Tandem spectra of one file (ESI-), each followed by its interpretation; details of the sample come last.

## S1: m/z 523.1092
(59.0137, 0.06) C2H3O2-; (93.0347, 0.21) C6H5O-; (109.0296, 0.21) C6H5O2-; (137.0245, 0.10) C7H5O3-; (152.0115, 0.13) C7H4O4-•; (153.0194, 0.44) C7H5O4-; (163.0401, 0.07) C9H7O3-; (195.0299, 0.64) C9H7O5-; (207.0299, 0.18) C10H7O5-; (255.0509, 1.00) C11H11O7-; (297.0616, 0.09) C13H13O8-; (315.0721, 0.09) C13H15O9-; (479.1194, 0.52) C22H23O12- loss of CO2; (523.1093, 0.06) precursor.
C23H23O14-; most likely C23H24O14 as [M-H]-. No structure assigned. Estimated probability 1.00. CE 27.5.
Structure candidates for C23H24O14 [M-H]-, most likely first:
O=C(O)C1=COC(OC2OC(COC(=O)c3ccc(O)c(O)c3)C(O)C(O)C2O)C2C(C(=O)O)=CCC12 (in silico) 0.19
O=C(O)C1=COC(OC2OC(COC(=O)c3cc(O)ccc3O)C(O)C(O)C2O)C2C(C(=O)O)=CCC12 (in silico) 0.03
something else 0.78

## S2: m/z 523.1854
(59.0138, 0.08) C2H3O2-; (71.0138, 0.08) C3H3O2-; (75.0087, 0.06) C2H3O3-; (78.9859, 0.05) CH3O2S-; (79.9573, 0.09); (80.9652, 0.56) HO3S-; (94.9809, 0.13) CH3O3S-; (111.0088, 0.10) C5H3O3-; (122.9758, 0.05) C2H3O4S-; (148.9914, 0.05) C4H5O4S-; (152.9863, 0.07) C3H5O5S-; (164.9863, 0.10) C4H5O5S-; (225.0074, 0.18) C6H9O7S-; (523.1853, 1.00) precursor.
Ion formula C22H35O12S-; adduct and structure open. Estimated probability 0.97. CE 27.5.

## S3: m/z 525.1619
(61.9883, 0.15); (96.9602, 0.24); (108.0218, 0.20) C6H4O2-•; (123.0454, 0.19) C7H7O2-; (149.0244, 0.21) C8H5O3-; (150.0323, 0.63) C8H6O3-•; (152.0116, 0.40) C7H4O4-•; (153.0197, 0.19) C7H5O4-; (165.0558, 0.84) C9H9O3-; (167.0350, 1.00) C8H7O4-; (195.0299, 0.14) C9H7O5-; (195.0664, 0.47) C10H11O4-; (315.0878, 0.39) C17H15O6-; (363.1089, 0.64) C18H19O8- loss of C6H10O5.
Ion formula C24H29O13-; adduct and structure open. Estimated probability 1.00. CE 27.5.

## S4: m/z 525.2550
(59.0138, 0.88) C2H3O2-; (71.0138, 0.65) C3H3O2-; (73.0294, 0.08) C3H5O2-; (85.0295, 0.08) C4H5O2-; (87.0089, 0.05) C3H3O3-; (89.0244, 1.00) C3H5O3-; (93.0346, 0.05) C6H5O-; (101.0244, 0.51) C4H5O3-; (111.0087, 0.11) C5H3O3-; (113.0246, 0.12) C5H5O3-; (119.0350, 0.08) C4H7O4-; (131.0350, 0.34) C5H7O4-; (149.0455, 0.95) C5H9O5-; (191.0560, 0.26) C7H11O6-.
Ion formula C23H41O13-; adduct and structure open. Likely class: Fatty Acyls. Estimated probability 1.00. CE 27.5.

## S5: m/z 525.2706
(69.0346, 0.07) C4H5O-; (83.0503, 0.06) C5H7O-; (125.0973, 0.06) C8H13O-; (151.1132, 0.04) C10H15O-; (161.0974, 0.08) C11H13O-; (163.1129, 0.07) C11H15O-; (179.1078, 0.27) C11H15O2-; (197.1183, 0.83) C11H17O3-; (209.1183, 0.68) C12H17O3-; (227.1290, 0.09) C12H19O4-; (241.1083, 0.13) C12H17O5-; (297.1347, 0.05) C15H21O6-; (315.1450, 0.16) C15H23O7-; (525.2704, 1.00) precursor.
C27H41O10-; most likely C27H42O10 as [M-H]-. No structure assigned. Estimated probability 0.99. CE 27.5.

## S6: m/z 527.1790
(61.9883, 0.12); (71.0139, 0.05) C3H3O2-; (78.9859, 0.04) CH3O2S-; (79.9573, 0.06); (80.9652, 0.45) HO3S-; (94.9809, 0.11) CH3O3S-; (122.9759, 0.04) C2H3O4S-; (134.9758, 0.03) C3H3O4S-; (148.9914, 0.06) C4H5O4S-; (152.9865, 0.06) C3H5O5S-; (164.9864, 0.08) C4H5O5S-; (206.9966, 0.04) C6H7O6S-; (225.0075, 0.18) C6H9O7S-; (527.1802, 1.00) precursor.
Ion formula C21H35O13S-; adduct and structure open. Estimated probability 0.98. CE 27.5.

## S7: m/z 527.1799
(61.9883, 0.04); (71.0139, 0.05) C3H3O2-; (78.9859, 0.04) CH3O2S-; (79.9573, 0.08); (80.9652, 0.48) HO3S-; (94.9809, 0.11) CH3O3S-; (96.9601, 0.04) HO4S-; (134.9758, 0.04) C3H3O4S-; (148.9914, 0.06) C4H5O4S-; (152.9865, 0.05) C3H5O5S-; (164.9863, 0.10) C4H5O5S-; (225.0074, 0.16) C6H9O7S-; (464.0912, 0.04); (527.1799, 1.00) precursor.
C21H35O13S-; most likely C21H36O13S as [M-H]-. No structure assigned. Estimated probability 0.97. CE 27.5.

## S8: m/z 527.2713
(59.0139, 0.18) C2H3O2-; (61.9884, 0.12); (71.0139, 0.27) C3H3O2-; (73.0295, 0.13) C3H5O2-; (83.0139, 0.05) C4H3O2-; (85.0295, 0.16) C4H5O2-; (89.0244, 0.05) C3H5O3-; (93.0346, 0.07) C6H5O-; (101.0245, 0.28) C4H5O3-; (113.0245, 0.10) C5H5O3-; (161.0458, 0.08) C6H9O5-; (191.0562, 0.22) C7H11O6-; (335.2074, 0.33) C16H31O7- loss of C7H12O6; (467.2499, 1.00) C21H39O11- loss of C2H4O2.
Ion formula C23H43O13-; adduct and structure open. Estimated probability 1.00. CE 27.5.

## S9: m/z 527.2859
(59.0138, 0.13) C2H3O2-; (71.0138, 0.19) C3H3O2-; (72.9931, 0.05) C2HO3-; (75.0087, 0.17) C2H3O3-; (85.0295, 0.22) C4H5O2-; (87.0088, 0.07) C3H3O3-; (89.0244, 0.05) C3H5O3-; (95.0139, 0.05) C5H3O2-; (99.0088, 0.10) C4H3O3-; (113.0245, 0.30) C5H5O3-; (249.0617, 0.06) C9H13O8-; (267.0719, 0.08) C9H15O9-; (277.2171, 0.50) C18H29O2-; (527.2871, 1.00) precursor.
C27H43O10-; most likely C27H44O10 as [M-H]-. No structure assigned. Estimated probability 0.99. CE 27.5.
Structure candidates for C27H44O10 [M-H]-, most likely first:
CCC=CCC=CCC=CCCCCCCCC(=O)OCC(O)COC1OC(C(=O)O)C(O)C(O)C1O (in silico) 0.15
CCC=CCC=CCC=CCCCCCCCC(=O)OCC(CO)OC1OC(C(=O)O)C(O)C(O)C1O (in silico) 0.03
something else 0.82

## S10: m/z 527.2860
(59.0138, 0.11) C2H3O2-; (71.0138, 0.14) C3H3O2-; (72.9931, 0.04) C2HO3-; (75.0088, 0.15) C2H3O3-; (85.0295, 0.16) C4H5O2-; (87.0088, 0.05) C3H3O3-; (95.0139, 0.04) C5H3O2-; (99.0089, 0.09) C4H3O3-; (113.0245, 0.21) C5H5O3-; (175.0244, 0.04) C6H7O6-; (249.0615, 0.17) C9H13O8-; (267.0721, 0.04) C9H15O9-; (277.2172, 0.60) C18H29O2-; (527.2853, 1.00) precursor.
Ion formula C27H43O10-; adduct and structure open. Estimated probability 0.99. CE 27.5.

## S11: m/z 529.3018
(59.0138, 0.07) C2H3O2-; (71.0138, 0.05) C3H3O2-; (89.0245, 0.05) C3H5O3-; (101.0244, 0.06) C4H5O3-; (113.0247, 0.03); (161.0459, 0.03); (171.1025, 0.04); (191.0563, 0.06) C7H11O6-; (195.1391, 0.09) C12H19O2-; (223.1338, 0.06) C13H19O3-; (253.0929, 0.30) C9H17O8-; (275.2016, 0.05) C18H27O2-; (293.2123, 1.00) C18H29O3-; (294.2156, 0.03).
Ion formula C27H45O10-; adduct and structure open. Likely class: Fatty Acyls. Estimated probability 1.00. CE 27.5.

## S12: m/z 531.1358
(59.0137, 0.11) C2H3O2-; (67.0190, 0.12) C4H3O-; (68.9983, 0.16) C3HO2-; (71.0139, 0.13) C3H3O2-; (83.0139, 0.70) C4H3O2-; (99.0088, 0.20) C4H3O3-; (101.0245, 0.89) C4H5O3-; (127.0039, 0.43) C5H3O4-; (127.0401, 0.42) C6H7O3-; (145.0142, 0.10) C5H5O5-; (161.0249, 0.10) C9H5O3-; (455.1205, 0.15) C20H23O12- loss of C2H4O3; (499.1098, 0.31) C21H23O14- loss of CH4O; (531.1353, 1.00) precursor.
C22H27O15-; most likely C22H28O15 as [M-H]-. No structure assigned. Estimated probability 0.71. CE 27.5.

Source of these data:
Source given for the study: Gardenia jasminoides
Mass spectrometer: Q Exactive
Title: Reference metabolome of Gardenia jasminoides, several tissues, redundant spectra removed
